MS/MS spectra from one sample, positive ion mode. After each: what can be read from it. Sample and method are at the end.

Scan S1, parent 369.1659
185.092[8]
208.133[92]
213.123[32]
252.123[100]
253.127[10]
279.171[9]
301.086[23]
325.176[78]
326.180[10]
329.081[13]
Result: Likely formula C17H24N2O7 ([M+H]+, ion C17H25N2O7+). Confidence 0.96. RT = 169 s.
Assigned peaks: 325.176 C16H25N2O5+ (loss of CO2); 279.171 C15H23N2O3+ (loss of C2H2O4); 252.123 C13H18NO4+; 213.123 C10H17N2O3+; 208.133 C12H18NO2+; 185.092 C8H13N2O3+

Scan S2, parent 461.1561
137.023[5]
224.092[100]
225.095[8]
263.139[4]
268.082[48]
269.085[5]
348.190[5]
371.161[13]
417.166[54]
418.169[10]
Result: No annotation. RT = 197 s

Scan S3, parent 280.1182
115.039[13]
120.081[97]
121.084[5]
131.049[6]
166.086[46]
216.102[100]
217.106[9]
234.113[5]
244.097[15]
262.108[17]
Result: Likely formula C14H17NO5 ([M+H]+, ion C14H18NO5+). Confidence 1.00. RT = 196 s.
Chance of each structure for C14H17NO5 [M+H]+: 5-[[(1S)-1-carboxy-2-phenylethyl]amino]-5-oxopentanoic acid, O=C(O)CCCC(=O)NC(Cc1ccccc1)C(=O)O: 0.14; CC(CC(=O)NC(Cc1ccccc1)C(=O)O)C(=O)O (in silico): 0.04; CC(CC(=O)O)C(=O)NC(Cc1ccccc1)C(=O)O (in silico): 0.04; not listed: 0.78
Assigned peaks: 262.108 C14H16NO4+ (loss of H2O); 244.097 C14H14NO3+ (loss of 2 H2O); 234.113 C13H16NO3+ (loss of CH2O2); 216.102 C13H14NO2+ (loss of CH2O2 + H2O); 166.086 C9H12NO2+; 131.049 C9H7O+; 120.081 C8H10N+; 115.039 C5H7O3+

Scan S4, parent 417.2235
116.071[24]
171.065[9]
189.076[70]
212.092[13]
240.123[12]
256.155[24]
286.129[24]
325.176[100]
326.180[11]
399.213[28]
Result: Likely formula C19H32N2O8 ([M+H]+, ion C19H33N2O8+). Confidence 0.99. RT = 187 s.
Assigned peaks: 399.213 C19H31N2O7+ (loss of H2O); 325.176 C16H25N2O5+ (loss of C3H8O3); 286.129 C13H20NO6+; 256.155 C13H22NO4+; 240.123 C12H18NO4+; 212.092 C10H14NO4+; 189.076 C8H13O5+; 171.065 C8H11O4+; 116.071 C5H10NO2+

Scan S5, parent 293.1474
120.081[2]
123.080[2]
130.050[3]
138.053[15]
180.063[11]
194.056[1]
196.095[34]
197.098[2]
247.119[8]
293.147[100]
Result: Likely formula C13H22N2O4 ([M+Na]+, ion C13H22N2NaO4+). Confidence 0.94. RT = 173 s.
Chance of each structure for C13H22N2O4 [M+Na]+: CCC(C)C(NC(C)=O)C(=O)N1CCCC1C(=O)O (in silico): 0.06; CC(=O)NC(CC(C)C)C(=O)N1CCCC1C(=O)O: 0.04; not listed: 0.90
Assigned peaks: 293.147 C13H22N2NaO4+ precursor; 196.095 C8H15NNaO3+ (loss of C5H7NO); 180.063 C7H11NNaO3+; 138.053 C5H9NNaO2+; 130.050 C5H8NO3+; 123.080 C8H11O+; 120.081 C8H10N+

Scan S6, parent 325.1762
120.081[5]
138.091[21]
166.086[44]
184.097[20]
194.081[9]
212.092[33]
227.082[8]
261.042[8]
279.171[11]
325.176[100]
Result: Best ion formula, uncertain: C16H25N2O5+. Confidence 0.76. RT = 197 s.
Assigned peaks: 325.176 C16H25N2O5+ precursor; 279.171 C15H23N2O3+ (loss of CH2O2); 227.082 C13H11N2O2+ (loss of C3H14O3); 212.092 C10H14NO4+; 194.081 C10H12NO3+; 184.097 C9H14NO3+; 166.086 C9H12NO2+; 138.091 C8H12NO+; 120.081 C8H10N+

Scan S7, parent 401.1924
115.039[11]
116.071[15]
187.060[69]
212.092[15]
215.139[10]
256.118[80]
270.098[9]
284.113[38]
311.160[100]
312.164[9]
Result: Likely formula C18H28N2O8 ([M+H]+, ion C18H29N2O8+). Confidence 0.94. RT = 182 s.
Assigned peaks: 311.160 C15H23N2O5+ (loss of C3H6O3); 284.113 C13H18NO6+; 270.098 C12H16NO6+; 256.118 C12H18NO5+; 215.139 C10H19N2O3+; 212.092 C10H14NO4+; 187.060 C8H11O5+; 116.071 C5H10NO2+; 115.039 C5H7O3+

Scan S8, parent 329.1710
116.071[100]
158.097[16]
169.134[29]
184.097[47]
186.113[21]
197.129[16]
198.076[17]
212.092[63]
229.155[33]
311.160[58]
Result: Likely formula C15H24N2O6 ([M+H]+, ion C15H25N2O6+). Likely class: Carboxylic acids and derivatives. Confidence 0.99. RT = 163 s.
Assigned peaks: 311.160 C15H23N2O5+ (loss of H2O); 229.155 C11H21N2O3+; 212.092 C10H14NO4+; 198.076 C9H12NO4+; 197.129 C10H17N2O2+; 186.113 C9H16NO3+; 184.097 C9H14NO3+; 169.134 C9H17N2O+; 158.097 C11H12N+; 116.071 C5H10NO2+

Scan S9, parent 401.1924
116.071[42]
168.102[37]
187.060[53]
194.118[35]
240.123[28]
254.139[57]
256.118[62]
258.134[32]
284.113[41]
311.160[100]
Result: Likely formula C18H28N2O8 ([M+H]+, ion C18H29N2O8+). Confidence 0.98. RT = 192 s.
Assigned peaks: 311.160 C15H23N2O5+ (loss of C3H6O3); 284.113 C13H18NO6+; 258.134 C12H20NO5+; 256.118 C12H18NO5+; 254.139 C13H20NO4+; 240.123 C12H18NO4+; 194.118 C11H16NO2+; 187.060 C8H11O5+; 168.102 C9H14NO2+; 116.071 C5H10NO2+

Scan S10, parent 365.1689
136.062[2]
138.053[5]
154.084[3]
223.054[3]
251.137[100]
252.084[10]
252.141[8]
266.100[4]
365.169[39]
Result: Likely formula C16H26N2O6 ([M+Na]+, ion C16H26N2NaO6+). Confidence 0.99. RT = 186 s.
Assigned peaks: 365.169 C16H26N2NaO6+ precursor; 266.100 C11H17NNaO5+ (loss of C5H9NO); 252.084 C10H15NNaO5+; 251.137 C11H20N2NaO3+; 138.053 C5H9NNaO2+

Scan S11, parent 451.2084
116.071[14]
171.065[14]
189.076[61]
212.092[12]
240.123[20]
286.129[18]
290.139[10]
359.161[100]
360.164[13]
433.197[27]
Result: Likely formula C22H30N2O8 ([M+H]+, ion C22H31N2O8+). Confidence 0.99. RT = 205 s.
Assigned peaks: 433.197 C22H29N2O7+ (loss of H2O); 359.161 C19H23N2O5+ (loss of C3H8O3); 290.139 C16H20NO4+; 286.129 C13H20NO6+; 240.123 C12H18NO4+; 212.092 C10H14NO4+; 189.076 C8H13O5+; 171.065 C8H11O4+; 116.071 C5H10NO2+

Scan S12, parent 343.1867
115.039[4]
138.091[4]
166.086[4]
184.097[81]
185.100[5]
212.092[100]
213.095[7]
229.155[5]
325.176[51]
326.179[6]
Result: Likely formula C16H26N2O6 ([M+H]+, ion C16H27N2O6+). Confidence 0.99. RT = 184 s.
Chance of each structure for C16H26N2O6 [M+H]+: CCC(C)C(NC(=O)C1CCCN1C(=O)CCCC(=O)O)C(=O)O (in silico): 0.07; CC(C)CC(NC(=O)C1CCCN1C(=O)CCCC(=O)O)C(=O)O (in silico): 0.05; not listed: 0.88
Assigned peaks: 325.176 C16H25N2O5+ (loss of H2O); 229.155 C11H21N2O3+; 212.092 C10H14NO4+; 184.097 C9H14NO3+; 138.091 C8H12NO+; 115.039 C5H7O3+

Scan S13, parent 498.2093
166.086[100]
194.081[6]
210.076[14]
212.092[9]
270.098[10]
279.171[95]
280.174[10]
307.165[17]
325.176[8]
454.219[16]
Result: Unassigned. RT = 188 s

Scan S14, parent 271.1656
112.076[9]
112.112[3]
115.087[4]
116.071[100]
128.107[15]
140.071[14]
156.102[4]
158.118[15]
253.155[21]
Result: Likely formula C13H22N2O4 ([M+H]+, ion C13H23N2O4+). Likely class: Carboxylic acids and derivatives. Confidence 0.98. RT = 177 s.
Chance of each structure for C13H22N2O4 [M+H]+: CC(=O)NC(CC(C)C)C(=O)N1CCCC1C(=O)O: 0.06; CCC(C)C(NC(C)=O)C(=O)N1CCCC1C(=O)O (in silico): 0.06; CC(=O)NC(C(=O)N1CCCC1C(=O)O)C(C)(C)C: 0.03; not listed: 0.85
Assigned peaks: 253.155 C13H21N2O3+ (loss of H2O); 158.118 C8H16NO2+; 140.071 C7H10NO2+; 128.107 C7H14NO+; 116.071 C5H10NO2+; 112.076 C6H10NO+

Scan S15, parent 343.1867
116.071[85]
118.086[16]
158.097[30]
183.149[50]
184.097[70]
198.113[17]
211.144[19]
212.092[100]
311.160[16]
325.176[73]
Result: Likely formula C16H26N2O6 ([M+H]+, ion C16H27N2O6+). Confidence 0.94. RT = 201 s.
Chance of each structure for C16H26N2O6 [M+H]+: CCC(C)C(NC(=O)C1CCCN1C(=O)CCCC(=O)O)C(=O)O (in silico): 0.07; CC(C)CC(NC(=O)C1CCCN1C(=O)CCCC(=O)O)C(=O)O (in silico): 0.05; not listed: 0.88
Assigned peaks: 325.176 C16H25N2O5+ (loss of H2O); 311.160 C15H23N2O5+ (loss of CH4O); 212.092 C10H14NO4+; 211.144 C11H19N2O2+; 198.113 C10H16NO3+; 184.097 C9H14NO3+; 183.149 C10H19N2O+; 158.097 C11H12N+; 118.086 C5H12NO2+; 116.071 C5H10NO2+

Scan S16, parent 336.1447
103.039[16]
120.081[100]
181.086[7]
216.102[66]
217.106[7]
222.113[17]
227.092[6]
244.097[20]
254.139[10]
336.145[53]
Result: Composition C17H22NO6+; not identified further. Confidence 0.97. RT = 186 s.
Assigned peaks: 336.145 C17H22NO6+ precursor; 254.139 C13H20NO4+ (loss of C4H2O2); 244.097 C14H14NO3+ (loss of C3H8O3); 227.092 C11H15O5+; 222.113 C12H16NO3+; 216.102 C13H14NO2+; 181.086 C10H13O3+; 120.081 C8H10N+; 103.039 C4H7O3+

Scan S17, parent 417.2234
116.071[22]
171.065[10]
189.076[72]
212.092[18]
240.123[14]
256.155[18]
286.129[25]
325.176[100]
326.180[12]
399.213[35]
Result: Likely formula C19H32N2O8 ([M+H]+, ion C19H33N2O8+). Confidence 1.00. RT = 175 s.
Assigned peaks: 399.213 C19H31N2O7+ (loss of H2O); 325.176 C16H25N2O5+ (loss of C3H8O3); 286.129 C13H20NO6+; 256.155 C13H22NO4+; 240.123 C12H18NO4+; 212.092 C10H14NO4+; 189.076 C8H13O5+; 171.065 C8H11O4+; 116.071 C5H10NO2+

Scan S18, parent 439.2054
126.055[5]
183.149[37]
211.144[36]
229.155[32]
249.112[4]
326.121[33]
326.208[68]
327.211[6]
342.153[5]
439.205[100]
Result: Unknown. RT = 175 s

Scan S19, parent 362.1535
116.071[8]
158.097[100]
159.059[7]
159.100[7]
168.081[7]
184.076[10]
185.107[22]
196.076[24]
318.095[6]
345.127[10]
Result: Likely formula C18H23N3O3S ([M+H]+, ion C18H24N3O3S+). Confidence 0.97. RT = 171 s.
Chance of each structure for C18H23N3O3S [M+H]+: CSCCC(NC(=O)C1Cc2c([nH]c3ccccc23)C(C)N1)C(=O)O (in silico): 0.18; not listed: 0.82
Assigned peaks: 345.127 C18H21N2O3S+ (loss of NH3); 185.107 C12H13N2+; 159.059 C6H11N2OS+; 158.097 C11H12N+; 116.071 C5H10NO2+

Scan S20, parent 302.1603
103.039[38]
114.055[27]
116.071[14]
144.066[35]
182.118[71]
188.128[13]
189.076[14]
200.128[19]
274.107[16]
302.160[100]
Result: Composition C14H24NO6+; not identified further. Confidence 0.99. RT = 168 s.
Assigned peaks: 302.160 C14H24NO6+ precursor; 200.128 C10H18NO3+; 189.076 C8H13O5+; 188.128 C9H18NO3+; 182.118 C10H16NO2+; 144.066 C6H10NO3+; 116.071 C5H10NO2+; 114.055 C5H8NO2+; 103.039 C4H7O3+

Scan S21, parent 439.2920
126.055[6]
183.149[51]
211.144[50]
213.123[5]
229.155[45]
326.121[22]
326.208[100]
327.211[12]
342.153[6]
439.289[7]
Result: Likely formula C22H38N4O5 ([M+H]+, ion C22H39N4O5+). Confidence 0.98. RT = 176 s.
Chance of each structure for C22H38N4O5 [M+H]+: CC(C)CC(N)C(=O)N1CCCC1C(=O)N1CCCC1C(=O)NC(CC(C)C)C(=O)O: 0.09; CCC(C)C(N)C(=O)N1CCCC1C(=O)N1CCCC1C(=O)NC(CC(C)C)C(=O)O (in silico): 0.07; CCC(C)C(NC(=O)C1CCCN1C(=O)C1CCCN1C(=O)C(N)CC(C)C)C(=O)O (in silico): 0.04; CCC(C)C(N)C(=O)N1CCCC1C(=O)N1CCCC1C(=O)NC(C(=O)O)C(C)CC (in silico): 0.04; not listed: 0.76
Assigned peaks: 439.289 C22H39N4O5+ precursor; 326.208 C16H28N3O4+; 229.155 C11H21N2O3+; 213.123 C10H17N2O3+; 211.144 C11H19N2O2+; 183.149 C10H19N2O+; 126.055 C6H8NO2+

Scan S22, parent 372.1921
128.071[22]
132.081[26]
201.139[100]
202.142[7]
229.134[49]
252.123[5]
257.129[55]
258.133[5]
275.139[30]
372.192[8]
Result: Likely formula C20H25N3O4 ([M+H]+, ion C20H26N3O4+). Confidence 0.98. RT = 170 s.
Assigned peaks: 372.192 C20H26N3O4+ precursor; 275.139 C15H19N2O3+ (loss of C5H7NO); 257.129 C15H17N2O2+; 252.123 C13H18NO4+; 229.134 C14H17N2O+; 201.139 C13H17N2+; 132.081 C9H10N+; 128.071 C6H10NO2+

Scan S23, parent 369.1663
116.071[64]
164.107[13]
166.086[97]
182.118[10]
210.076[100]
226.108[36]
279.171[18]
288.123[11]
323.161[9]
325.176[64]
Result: Likely formula C17H24N2O7 ([M+H]+, ion C17H25N2O7+). Confidence 0.92. RT = 199 s.
Assigned peaks: 325.176 C16H25N2O5+ (loss of CO2); 323.161 C16H23N2O5+ (loss of CH2O2); 288.123 C16H18NO4+ (loss of CH7NO3); 279.171 C15H23N2O3+ (loss of C2H2O4); 226.108 C11H16NO4+; 210.076 C10H12NO4+; 182.118 C10H16NO2+; 166.086 C9H12NO2+; 164.107 C10H14NO+; 116.071 C5H10NO2+

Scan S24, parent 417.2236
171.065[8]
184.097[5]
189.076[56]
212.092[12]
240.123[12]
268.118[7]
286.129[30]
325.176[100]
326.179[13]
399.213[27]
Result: Likely formula C19H32N2O8 ([M+H]+, ion C19H33N2O8+). Confidence 1.00. RT = 182 s.
Assigned peaks: 399.213 C19H31N2O7+ (loss of H2O); 325.176 C16H25N2O5+ (loss of C3H8O3); 286.129 C13H20NO6+; 268.118 C13H18NO5+; 240.123 C12H18NO4+; 212.092 C10H14NO4+; 189.076 C8H13O5+; 184.097 C9H14NO3+; 171.065 C8H11O4+

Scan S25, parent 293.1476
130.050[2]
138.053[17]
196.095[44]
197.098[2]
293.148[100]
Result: Likely formula C13H22N2O4 ([M+Na]+, ion C13H22N2NaO4+). Confidence 0.99. RT = 168 s.
Chance of each structure for C13H22N2O4 [M+Na]+: CCC(C)C(NC(C)=O)C(=O)N1CCCC1C(=O)O (in silico): 0.06; CC(=O)NC(CC(C)C)C(=O)N1CCCC1C(=O)O: 0.04; not listed: 0.90
Assigned peaks: 293.148 C13H22N2NaO4+ precursor; 196.095 C8H15NNaO3+ (loss of C5H7NO); 138.053 C5H9NNaO2+

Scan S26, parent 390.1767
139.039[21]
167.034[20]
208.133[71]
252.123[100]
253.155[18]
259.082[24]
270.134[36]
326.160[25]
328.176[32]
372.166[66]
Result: Likely formula C17H27NO9 ([M+H]+, ion C17H28NO9+). Confidence 0.98. RT = 168 s.
Assigned peaks: 372.166 C17H26NO8+ (loss of H2O); 328.176 C16H26NO6+ (loss of CH2O3); 326.160 C16H24NO6+ (loss of CH2O2 + H2O); 270.134 C13H20NO5+; 259.082 C11H15O7+; 252.123 C13H18NO4+; 208.133 C12H18NO2+; 167.034 C8H7O4+; 139.039 C7H7O3+

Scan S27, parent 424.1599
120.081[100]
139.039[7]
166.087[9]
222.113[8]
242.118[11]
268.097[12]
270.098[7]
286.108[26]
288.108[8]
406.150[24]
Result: Composition C20H26NO9+; not identified further. Confidence 1.00. RT = 184 s.
Assigned peaks: 406.150 C20H24NO8+ (loss of H2O); 288.108 C12H18NO7+; 286.108 C16H16NO4+; 270.098 C12H16NO6+; 242.118 C15H16NO2+; 222.113 C12H16NO3+; 166.087 C9H12NO2+; 139.039 C7H7O3+; 120.081 C8H10N+

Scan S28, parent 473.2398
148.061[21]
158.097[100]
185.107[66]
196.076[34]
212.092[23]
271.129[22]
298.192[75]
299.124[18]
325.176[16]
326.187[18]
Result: Likely formula C24H32N4O6 ([M+H]+, ion C24H33N4O6+). Confidence 0.97. RT = 173 s.
Assigned peaks: 326.187 C19H24N3O2+; 325.176 C16H25N2O5+; 299.124 C13H19N2O6+; 298.192 C18H24N3O+; 271.129 C12H19N2O5+; 212.092 C10H14NO4+; 196.076 C13H10NO+; 185.107 C12H13N2+; 158.097 C11H12N+; 148.061 C5H10NO4+

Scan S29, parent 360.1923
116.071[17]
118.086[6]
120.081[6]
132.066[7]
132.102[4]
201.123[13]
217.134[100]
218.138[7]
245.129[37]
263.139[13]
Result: Likely formula C19H25N3O4 ([M+H]+, ion C19H26N3O4+). Likely class: Polypeptides. Confidence 0.94. RT = 167 s.
Chance of each structure for C19H25N3O4 [M+H]+: Pro-Phe-Pro, O=C(NC(Cc1ccccc1)C(=O)N1CCCC1C(=O)O)C1CCCN1: 0.46; Phe-Pro-Pro, NC(Cc1ccccc1)C(=O)N1CCCC1C(=O)N1CCCC1C(=O)O: 0.19; not listed: 0.35
Assigned peaks: 263.139 C14H19N2O3+ (loss of C5H7NO); 245.129 C14H17N2O2+; 217.134 C13H17N2O+; 201.123 C9H17N2O3+; 132.102 C6H14NO2+; 132.066 C5H10NO3+; 120.081 C8H10N+; 118.086 C5H12NO2+; 116.071 C5H10NO2+

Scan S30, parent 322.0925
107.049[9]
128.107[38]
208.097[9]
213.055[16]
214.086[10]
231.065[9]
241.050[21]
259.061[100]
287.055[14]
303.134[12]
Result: Composition C15H16NO7+; not identified further. Confidence 0.99. RT = 191 s.
Assigned peaks: 287.055 C15H11O6+ (loss of H2O + NH3); 259.061 C14H11O5+ (loss of CH5NO2); 241.050 C14H9O4+ (loss of CH7NO3); 231.065 C13H11O4+ (loss of C2H5NO3); 214.086 C13H12NO2+; 213.055 C13H9O3+; 208.097 C11H14NO3+; 107.049 C7H7O+

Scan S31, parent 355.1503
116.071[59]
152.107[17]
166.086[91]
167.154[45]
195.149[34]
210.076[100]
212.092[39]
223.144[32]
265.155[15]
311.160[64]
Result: Likely formula C16H22N2O7 ([M+H]+, ion C16H23N2O7+). Confidence 0.95. RT = 166 s.
Assigned peaks: 311.160 C15H23N2O5+ (loss of CO2); 265.155 C14H21N2O3+ (loss of C2H2O4); 223.144 C12H19N2O2+; 212.092 C10H14NO4+; 210.076 C10H12NO4+; 195.149 C11H19N2O+; 167.154 C10H19N2+; 166.086 C9H12NO2+; 152.107 C9H14NO+; 116.071 C5H10NO2+

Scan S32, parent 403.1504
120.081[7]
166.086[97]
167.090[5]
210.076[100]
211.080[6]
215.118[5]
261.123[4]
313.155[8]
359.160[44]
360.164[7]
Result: Likely formula C20H22N2O7 ([M+H]+, ion C20H23N2O7+). Confidence 0.89. RT = 206 s.
Assigned peaks: 359.160 C19H23N2O5+ (loss of CO2); 313.155 C18H21N2O3+ (loss of C2H2O4); 215.118 C13H15N2O+; 210.076 C10H12NO4+; 166.086 C9H12NO2+; 120.081 C8H10N+

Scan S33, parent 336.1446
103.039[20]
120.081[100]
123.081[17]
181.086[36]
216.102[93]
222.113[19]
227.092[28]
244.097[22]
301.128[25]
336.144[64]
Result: Composition C17H22NO6+; not identified further. Confidence 0.97. RT = 191 s.
Assigned peaks: 336.144 C17H22NO6+ precursor; 244.097 C14H14NO3+ (loss of C3H8O3); 227.092 C11H15O5+; 222.113 C12H16NO3+; 216.102 C13H14NO2+; 181.086 C10H13O3+; 123.081 C8H11O+; 120.081 C8H10N+; 103.039 C4H7O3+

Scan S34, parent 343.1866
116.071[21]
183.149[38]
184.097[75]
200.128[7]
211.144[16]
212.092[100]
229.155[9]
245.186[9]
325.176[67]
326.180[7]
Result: Likely formula C16H26N2O6 ([M+H]+, ion C16H27N2O6+). Confidence 0.99. RT = 195 s.
Chance of each structure for C16H26N2O6 [M+H]+: CCC(C)C(NC(=O)C1CCCN1C(=O)CCCC(=O)O)C(=O)O (in silico): 0.07; CC(C)CC(NC(=O)C1CCCN1C(=O)CCCC(=O)O)C(=O)O (in silico): 0.05; not listed: 0.88
Assigned peaks: 325.176 C16H25N2O5+ (loss of H2O); 245.186 C12H25N2O3+ (loss of C4H2O3); 229.155 C11H21N2O3+; 212.092 C10H14NO4+; 211.144 C11H19N2O2+; 200.128 C10H18NO3+; 184.097 C9H14NO3+; 183.149 C10H19N2O+; 116.071 C5H10NO2+

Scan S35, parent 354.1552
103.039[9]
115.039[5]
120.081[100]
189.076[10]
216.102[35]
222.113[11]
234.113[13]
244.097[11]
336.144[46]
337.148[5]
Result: Likely formula C17H23NO7 ([M+H]+, ion C17H24NO7+). Confidence 1.00. RT = 173 s.
Assigned peaks: 336.144 C17H22NO6+ (loss of H2O); 244.097 C14H14NO3+; 234.113 C13H16NO3+; 222.113 C12H16NO3+; 216.102 C13H14NO2+; 189.076 C8H13O5+; 120.081 C8H10N+; 115.039 C5H7O3+; 103.039 C4H7O3+

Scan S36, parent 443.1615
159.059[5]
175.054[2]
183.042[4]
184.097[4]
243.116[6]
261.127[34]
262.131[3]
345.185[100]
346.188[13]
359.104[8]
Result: Likely formula C16H31N2O8PS ([M+H]+, ion C16H32N2O8PS+). Likely class: Carboxylic acids and derivatives. Confidence 0.93. RT = 203 s.
Chance of each structure for C16H31N2O8PS [M+H]+: CCCCC(=O)SCCNC(=O)CCNC(=O)C(O)C(C)(C)COP(=O)(O)O (in silico): 0.13; CC(C)CC(=O)SCCNC(=O)CCNC(=O)C(O)C(C)(C)COP(=O)(O)O (in silico): 0.06; not listed: 0.81
Assigned peaks: 359.104 C11H24N2O7PS+ (loss of C5H8O); 345.185 C16H29N2O4S+ (loss of H3PO4); 261.127 C11H21N2O3S+; 243.116 C11H19N2O2S+; 184.097 C9H14NO3+; 159.059 C6H11N2OS+

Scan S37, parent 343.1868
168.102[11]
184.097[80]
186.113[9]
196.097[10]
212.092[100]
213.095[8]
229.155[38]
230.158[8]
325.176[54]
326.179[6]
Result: Likely formula C16H26N2O6 ([M+H]+, ion C16H27N2O6+). Confidence 0.97. RT = 190 s.
Chance of each structure for C16H26N2O6 [M+H]+: CCC(C)C(NC(=O)C1CCCN1C(=O)CCCC(=O)O)C(=O)O (in silico): 0.07; CC(C)CC(NC(=O)C1CCCN1C(=O)CCCC(=O)O)C(=O)O (in silico): 0.05; not listed: 0.88
Assigned peaks: 325.176 C16H25N2O5+ (loss of H2O); 229.155 C11H21N2O3+; 212.092 C10H14NO4+; 196.097 C10H14NO3+; 186.113 C9H16NO3+; 184.097 C9H14NO3+; 168.102 C9H14NO2+

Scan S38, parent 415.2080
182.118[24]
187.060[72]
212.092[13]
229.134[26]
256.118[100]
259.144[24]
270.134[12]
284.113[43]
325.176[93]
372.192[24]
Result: Likely formula C19H30N2O8 ([M+H]+, ion C19H31N2O8+). Confidence 0.94. RT = 210 s.
Assigned peaks: 325.176 C16H25N2O5+ (loss of C3H6O3); 284.113 C13H18NO6+; 270.134 C13H20NO5+; 256.118 C12H18NO5+; 212.092 C10H14NO4+; 187.060 C8H11O5+; 182.118 C10H16NO2+

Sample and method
Organism or sample type: Pseudomonas sp. GM74
Mass spectrometer: Q Exactive
Run details: medium: R2A; extract: methanol-water (1:1); strain: Pseudomonas sp. GM74; material: culture supernatant; method: C18 reverse phase, positive mode, Q Exactive
Data set: Populus trees 153 microbial isolates
